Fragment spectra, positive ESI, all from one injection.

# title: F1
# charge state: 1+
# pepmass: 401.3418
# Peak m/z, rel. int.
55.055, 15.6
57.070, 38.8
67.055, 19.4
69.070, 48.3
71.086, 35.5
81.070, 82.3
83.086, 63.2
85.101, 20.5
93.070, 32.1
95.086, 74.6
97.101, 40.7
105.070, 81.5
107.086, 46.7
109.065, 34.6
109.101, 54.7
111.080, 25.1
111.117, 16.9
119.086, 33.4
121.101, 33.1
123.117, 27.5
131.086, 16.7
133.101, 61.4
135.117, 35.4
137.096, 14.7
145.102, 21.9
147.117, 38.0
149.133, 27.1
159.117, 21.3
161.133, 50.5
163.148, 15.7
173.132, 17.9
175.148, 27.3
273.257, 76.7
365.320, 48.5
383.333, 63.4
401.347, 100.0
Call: No confident match or formula. Observed at 7.7 min.

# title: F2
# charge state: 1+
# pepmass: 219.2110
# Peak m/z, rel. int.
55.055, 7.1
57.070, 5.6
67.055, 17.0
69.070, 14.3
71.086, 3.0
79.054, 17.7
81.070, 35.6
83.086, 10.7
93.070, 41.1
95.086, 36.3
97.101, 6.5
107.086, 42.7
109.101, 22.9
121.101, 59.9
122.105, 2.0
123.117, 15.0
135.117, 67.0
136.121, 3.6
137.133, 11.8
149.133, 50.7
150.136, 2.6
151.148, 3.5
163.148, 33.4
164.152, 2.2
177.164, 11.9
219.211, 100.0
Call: Ion formula C16H27+; adduct and structure open. (p = 1.00). Observed at 7.7 min.
Fragment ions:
m/z 219.211 C16H27+ (precursor)
m/z 177.164 C13H21+ (loss of C3H6)
m/z 163.148 C12H19+ (loss of C4H8)
m/z 151.148 C11H19+ (loss of C5H8)
m/z 149.133 C11H17+ (loss of C5H10)
m/z 137.133 C10H17+ (loss of C6H10)
m/z 135.117 C10H15+ (loss of C6H12)
m/z 123.117 C9H15+ (loss of C7H12)
m/z 109.101 C8H13+ (loss of C8H14)
m/z 107.086 C8H11+ (loss of C8H16)
m/z 97.101 C7H13+ (loss of C9H14)
m/z 95.086 C7H11+ (loss of C9H16)
m/z 93.070 C7H9+ (loss of C9H18)
m/z 83.086 C6H11+ (loss of C10H16)
m/z 81.070 C6H9+ (loss of C10H18)
m/z 79.054 C6H7+ (loss of C10H20)
m/z 71.086 C5H11+ (loss of C11H16)
m/z 69.070 C5H9+ (loss of C11H18)
m/z 67.055 C5H7+ (loss of C11H20)
m/z 57.070 C4H9+ (loss of C12H18)
m/z 55.055 C4H7+ (loss of C12H20)

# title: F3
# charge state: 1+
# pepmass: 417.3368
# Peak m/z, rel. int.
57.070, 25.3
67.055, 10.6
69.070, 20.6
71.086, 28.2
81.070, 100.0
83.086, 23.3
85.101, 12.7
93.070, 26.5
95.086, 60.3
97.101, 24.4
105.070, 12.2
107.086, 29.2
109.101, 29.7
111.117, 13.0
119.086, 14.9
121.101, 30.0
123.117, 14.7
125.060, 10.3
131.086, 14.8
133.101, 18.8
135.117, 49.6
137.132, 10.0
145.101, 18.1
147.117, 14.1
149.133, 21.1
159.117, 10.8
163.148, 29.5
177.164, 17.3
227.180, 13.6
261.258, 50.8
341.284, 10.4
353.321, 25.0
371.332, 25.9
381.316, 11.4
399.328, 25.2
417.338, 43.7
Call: Ion formula C27H45O3+; adduct and structure open. (p = 1.00). Observed at 7.7 min.
Fragment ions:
m/z 417.338 C27H45O3+ (precursor)
m/z 381.316 C27H41O+ (loss of 2 H2O)
m/z 371.332 C26H43O+ (loss of CH2O2)
m/z 353.321 C26H41+ (loss of CH2O2 + H2O)
m/z 341.284 C24H37O+ (loss of C3H8O2)
m/z 261.258 C19H33+ (loss of C8H12O3)
m/z 227.180 C17H23+ (loss of C10H22O3)
m/z 177.164 C13H21+
m/z 163.148 C12H19+
m/z 159.117 C12H15+
m/z 149.133 C11H17+
m/z 147.117 C11H15+
m/z 145.101 C11H13+
m/z 137.132 C10H17+
m/z 135.117 C10H15+
m/z 131.086 C10H11+
m/z 125.060 C7H9O2+
m/z 123.117 C9H15+
m/z 119.086 C9H11+
m/z 111.117 C8H15+
m/z 109.101 C8H13+
m/z 107.086 C8H11+
m/z 105.070 C8H9+
m/z 97.101 C7H13+
m/z 95.086 C7H11+
m/z 93.070 C7H9+
m/z 85.101 C6H13+
m/z 83.086 C6H11+
m/z 81.070 C6H9+
m/z 71.086 C5H11+
m/z 69.070 C5H9+
m/z 67.055 C5H7+
m/z 57.070 C4H9+

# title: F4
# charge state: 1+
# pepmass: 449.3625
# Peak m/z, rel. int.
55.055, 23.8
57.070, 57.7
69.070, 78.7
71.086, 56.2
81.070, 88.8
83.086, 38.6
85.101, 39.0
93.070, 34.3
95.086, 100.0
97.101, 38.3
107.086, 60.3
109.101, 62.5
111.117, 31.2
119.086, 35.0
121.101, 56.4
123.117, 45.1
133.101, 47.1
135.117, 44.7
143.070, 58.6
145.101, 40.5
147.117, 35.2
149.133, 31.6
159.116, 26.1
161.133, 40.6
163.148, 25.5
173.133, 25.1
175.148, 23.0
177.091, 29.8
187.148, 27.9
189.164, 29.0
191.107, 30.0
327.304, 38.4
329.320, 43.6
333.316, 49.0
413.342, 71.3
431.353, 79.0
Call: Ion formula C28H49O4+; adduct and structure open. (p = 1.00). Observed at 7.8 min.
Fragment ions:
m/z 431.353 C28H47O3+ (loss of H2O)
m/z 413.342 C28H45O2+ (loss of 2 H2O)
m/z 333.316 C23H41O+ (loss of C5H8O3)
m/z 329.320 C24H41+ (loss of C4H8O4)
m/z 327.304 C24H39+ (loss of C4H10O4)
m/z 191.107 C12H15O2+
m/z 189.164 C14H21+
m/z 187.148 C14H19+
m/z 177.091 C11H13O2+
m/z 175.148 C13H19+
m/z 173.133 C13H17+
m/z 163.148 C12H19+
m/z 161.133 C12H17+
m/z 159.116 C12H15+
m/z 149.133 C11H17+
m/z 147.117 C11H15+
m/z 145.101 C11H13+
m/z 143.070 C7H11O3+
m/z 135.117 C10H15+
m/z 123.117 C9H15+
m/z 119.086 C9H11+
m/z 111.117 C8H15+
m/z 109.101 C8H13+
m/z 107.086 C8H11+
m/z 97.101 C7H13+
m/z 95.086 C7H11+
m/z 93.070 C7H9+
m/z 85.101 C6H13+
m/z 83.086 C6H11+
m/z 81.070 C6H9+
m/z 71.086 C5H11+
m/z 69.070 C5H9+
m/z 57.070 C4H9+
m/z 55.055 C4H7+

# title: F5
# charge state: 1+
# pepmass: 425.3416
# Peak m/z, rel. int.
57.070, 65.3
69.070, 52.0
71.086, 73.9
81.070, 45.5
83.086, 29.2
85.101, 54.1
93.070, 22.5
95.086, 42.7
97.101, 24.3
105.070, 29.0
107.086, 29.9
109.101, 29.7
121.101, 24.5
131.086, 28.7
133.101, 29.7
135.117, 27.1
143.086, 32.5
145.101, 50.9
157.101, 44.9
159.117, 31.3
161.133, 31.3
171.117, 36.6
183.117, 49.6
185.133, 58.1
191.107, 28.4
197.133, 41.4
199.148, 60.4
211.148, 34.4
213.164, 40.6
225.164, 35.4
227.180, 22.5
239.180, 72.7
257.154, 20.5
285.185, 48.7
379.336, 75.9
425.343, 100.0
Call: Ion formula C29H45O2+; adduct and structure open. (p = 0.93). Observed at 7.8 min.
Fragment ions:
m/z 425.343 C29H45O2+ (precursor)
m/z 379.336 C28H43+ (loss of CH2O2)
m/z 285.185 C19H25O2+ (loss of C10H20)
m/z 257.154 C17H21O2+ (loss of C12H24)
m/z 239.180 C18H23+ (loss of C11H22O2)
m/z 227.180 C17H23+ (loss of C12H22O2)
m/z 225.164 C17H21+
m/z 213.164 C16H21+
m/z 211.148 C16H19+
m/z 199.148 C15H19+
m/z 197.133 C15H17+
m/z 191.107 C12H15O2+
m/z 185.133 C14H17+
m/z 183.117 C14H15+
m/z 171.117 C13H15+
m/z 161.133 C12H17+
m/z 159.117 C12H15+
m/z 157.101 C12H13+
m/z 145.101 C11H13+
m/z 143.086 C11H11+
m/z 135.117 C10H15+
m/z 131.086 C10H11+
m/z 109.101 C8H13+
m/z 107.086 C8H11+
m/z 105.070 C8H9+
m/z 97.101 C7H13+
m/z 95.086 C7H11+
m/z 93.070 C7H9+
m/z 85.101 C6H13+
m/z 83.086 C6H11+
m/z 81.070 C6H9+
m/z 71.086 C5H11+
m/z 69.070 C5H9+
m/z 57.070 C4H9+

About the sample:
Organism: Homo sapiens
MS platform: Q Exactive
Preparation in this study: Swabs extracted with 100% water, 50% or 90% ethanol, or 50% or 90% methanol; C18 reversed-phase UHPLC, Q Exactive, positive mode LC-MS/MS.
Extract: 90% methanol
Material: feces
Method: C18 RP-UHPLC Q Exactive positive
Swab type: S3
Study: Mass Spectrometric Assessment of Swabs Used for Sample Collection
